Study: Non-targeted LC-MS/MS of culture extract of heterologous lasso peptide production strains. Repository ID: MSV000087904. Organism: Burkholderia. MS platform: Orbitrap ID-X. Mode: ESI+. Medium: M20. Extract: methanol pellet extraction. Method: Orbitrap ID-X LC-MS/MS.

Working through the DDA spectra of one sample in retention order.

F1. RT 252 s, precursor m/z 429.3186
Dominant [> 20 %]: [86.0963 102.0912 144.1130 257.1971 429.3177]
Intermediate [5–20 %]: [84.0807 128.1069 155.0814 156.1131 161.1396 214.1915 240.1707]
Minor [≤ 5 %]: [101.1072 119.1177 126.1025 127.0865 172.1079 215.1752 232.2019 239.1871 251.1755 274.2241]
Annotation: Ion C20H41N6O4+, likely [M+H]+ of C20H40N6O4; structure open. Likely class: Carboxylic acids and derivatives. Confidence 1.00.
Possible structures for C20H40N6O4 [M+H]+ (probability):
  Acetyl-leucyl-leucyl-argininol, CC(=O)NC(CC(C)C)C(=O)NC(CC(C)C)C(=O)NC(CO)CCCNC(=N)N (19%)
  Acetyl-leucyl-isoleucyl-argininol, CCC(C)C(NC(=O)C(CC(C)C)NC(C)=O)C(=O)NC(CO)CCCNC(=N)N (10%)
  something else (71%)
Peaks:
  84.0807: C5H10N+
  86.0963: C5H12N+
  101.1072: C5H13N2+
  102.0912: C5H12NO+
  126.1025: C6H12N3+
  128.1069: C7H14NO+
  144.1130: C6H14N3O+
  155.0814: C7H11N2O2+
  156.1131: C7H14N3O+
  161.1396: C6H17N4O+
  172.1079: C7H14N3O2+
  214.1915: C11H24N3O+
  240.1707: C12H22N3O2+ (loss of C8H19N3O2)
  257.1971: C12H25N4O2+ (loss of C8H16N2O2)
  429.3177: C20H41N6O4+ precursor

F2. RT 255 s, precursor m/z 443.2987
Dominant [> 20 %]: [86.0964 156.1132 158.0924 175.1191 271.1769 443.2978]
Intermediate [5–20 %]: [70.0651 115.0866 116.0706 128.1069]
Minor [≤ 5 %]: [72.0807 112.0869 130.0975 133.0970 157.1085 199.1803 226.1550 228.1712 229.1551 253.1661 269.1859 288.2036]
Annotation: Ion C20H39N6O5+, likely [M+H]+ of C20H38N6O5; structure open. Confidence 0.98.
Possible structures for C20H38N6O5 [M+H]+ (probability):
  Leupeptin acid, CC(=O)NC(CC(C)C)C(=O)NC(CC(C)C)C(=O)NC(CCCN=C(N)N)C(=O)O (30%)
  something else (70%)
Peaks:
  70.0651: C4H8N+
  86.0964: C5H12N+
  112.0869: C5H10N3+
  115.0866: C5H11N2O+
  116.0706: C5H10NO2+
  128.1069: C7H14NO+
  156.1132: C7H14N3O+
  158.0924: C6H12N3O2+
  175.1191: C6H15N4O2+
  271.1769: C12H23N4O3+ (loss of C8H16N2O2)
  443.2978: C20H39N6O5+ precursor

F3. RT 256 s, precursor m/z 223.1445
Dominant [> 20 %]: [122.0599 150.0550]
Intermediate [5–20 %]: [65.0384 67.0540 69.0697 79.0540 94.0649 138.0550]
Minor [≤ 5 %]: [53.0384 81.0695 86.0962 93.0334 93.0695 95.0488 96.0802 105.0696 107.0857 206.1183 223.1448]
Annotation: The ion is C12H19N2O2+. Confidence 0.98.
Peaks:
  65.0384: C5H5+ (loss of C7H14N2O2)
  67.0540: C5H7+ (loss of C7H12N2O2)
  69.0697: C5H9+ (loss of C7H10N2O2)
  79.0540: C6H7+ (loss of C6H12N2O2)
  86.0962: C5H12N+ (loss of C7H7NO2)
  94.0649: C6H8N+ (loss of C6H11NO2)
  122.0599: C7H8NO+ (loss of C5H11NO)
  138.0550: C7H8NO2+ (loss of C5H11N)
  150.0550: C8H8NO2+ (loss of C4H11N)
  223.1448: C12H19N2O2+ precursor

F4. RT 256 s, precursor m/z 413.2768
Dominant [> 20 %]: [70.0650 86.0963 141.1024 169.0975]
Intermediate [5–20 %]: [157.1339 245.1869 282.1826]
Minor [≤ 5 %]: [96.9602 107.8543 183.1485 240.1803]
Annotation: Ion C20H37N4O5+, likely [M+H]+ of C20H36N4O5; structure open. Likely class: Polypeptides. Confidence 0.98.
Peaks:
  70.0650: C4H8N+
  86.0963: C5H12N+
  141.1024: C7H13N2O+
  157.1339: C8H17N2O+
  169.0975: C8H13N2O2+
  183.1485: C10H19N2O+
  245.1869: C12H25N2O3+ (loss of C8H12N2O2)

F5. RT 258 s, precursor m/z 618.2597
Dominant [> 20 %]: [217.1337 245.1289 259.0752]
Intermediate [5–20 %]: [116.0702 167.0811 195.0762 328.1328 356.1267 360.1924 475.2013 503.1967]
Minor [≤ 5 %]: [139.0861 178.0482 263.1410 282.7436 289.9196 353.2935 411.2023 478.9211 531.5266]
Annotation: Ion C29H40N5O8S+, likely [M+H]+ of C29H39N5O8S; structure open. Likely class: Polypeptides. Confidence 0.94.
Possible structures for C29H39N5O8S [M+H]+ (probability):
  CS(=O)CCC(NC(=O)C1CCC(=O)N1)C(=O)N1CCCC1C(=O)NC(Cc1ccccc1)C(=O)N1CCCC1C(=O)O (in silico) (12%)
  something else (88%)
Peaks:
  116.0702: C5H10NO2+
  167.0811: C8H11N2O2+
  195.0762: C9H11N2O3+
  217.1337: C13H17N2O+
  245.1289: C14H17N2O2+
  356.1267: C15H22N3O5S+
  475.2013: C23H31N4O5S+ (loss of C6H9NO3)
  503.1967: C24H31N4O6S+ (loss of C5H9NO2)

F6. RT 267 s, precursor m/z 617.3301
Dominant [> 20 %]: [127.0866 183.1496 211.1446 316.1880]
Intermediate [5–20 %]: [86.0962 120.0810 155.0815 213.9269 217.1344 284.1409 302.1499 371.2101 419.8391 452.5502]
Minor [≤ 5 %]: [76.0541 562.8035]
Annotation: Ion C30H45N6O8+, likely [M+H]+ of C30H44N6O8; structure open. Likely class: Polypeptides. Confidence 0.95.
Possible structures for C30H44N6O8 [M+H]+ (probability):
  CC(C)CC(NC(=O)C1CCCN1C(=O)C(Cc1ccccc1)NC(=O)C1CCCN1C(=O)CN)C(=O)NC(CO)C(=O)O (in silico) (8%)
  CCC(C)C(NC(=O)C1CCCN1C(=O)C(Cc1ccccc1)NC(=O)C1CCCN1C(=O)CN)C(=O)NC(CO)C(=O)O (in silico) (8%)
  something else (84%)
Peaks:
  86.0962: C5H12N+
  120.0810: C8H10N+
  127.0866: C6H11N2O+
  155.0815: C7H11N2O2+
  183.1496: C10H19N2O+
  211.1446: C11H19N2O2+
  217.1344: C13H17N2O+
  284.1409: C18H20O3+•
  302.1499: C16H20N3O3+

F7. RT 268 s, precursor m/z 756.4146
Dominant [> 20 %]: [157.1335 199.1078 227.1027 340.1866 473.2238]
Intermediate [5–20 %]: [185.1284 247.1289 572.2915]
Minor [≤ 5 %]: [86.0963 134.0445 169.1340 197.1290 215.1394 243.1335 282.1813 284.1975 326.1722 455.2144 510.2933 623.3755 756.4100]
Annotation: Ion C34H58N7O12+, likely [M+H]+ of C34H57N7O12; structure open. Confidence 0.99.
Peaks:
  86.0963: C5H12N+
  134.0445: C4H8NO4+
  157.1335: C8H17N2O+
  185.1284: C9H17N2O2+
  199.1078: C9H15N2O3+
  227.1027: C10H15N2O4+
  247.1289: C10H19N2O5+
  473.2238: C20H33N4O9+
  572.2915: C25H42N5O10+ (loss of C9H16N2O2)
  756.4100: C34H58N7O12+ precursor

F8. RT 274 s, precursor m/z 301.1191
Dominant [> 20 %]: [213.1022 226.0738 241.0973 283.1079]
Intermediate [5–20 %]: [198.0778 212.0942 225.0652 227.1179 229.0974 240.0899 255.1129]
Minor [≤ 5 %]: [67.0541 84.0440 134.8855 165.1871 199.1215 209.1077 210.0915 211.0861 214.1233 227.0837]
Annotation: Ion C16H17N2O4+, likely [M+H]+ of C16H16N2O4; structure open. Confidence 0.89.
Peaks:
  67.0541: C5H7+
  213.1022: C13H13N2O+ (loss of C3H4O3)
  225.0652: C13H9N2O2+ (loss of C3H8O2)
  226.0738: C13H10N2O2+•
  227.1179: C14H15N2O+ (loss of C2H2O3)
  229.0974: C13H13N2O2+ (loss of C3H4O2)
  240.0899: C14H12N2O2+•
  241.0973: C14H13N2O2+ (loss of C2H4O2)
  255.1129: C15H15N2O2+ (loss of CH2O2)
  283.1079: C16H15N2O3+ (loss of H2O)
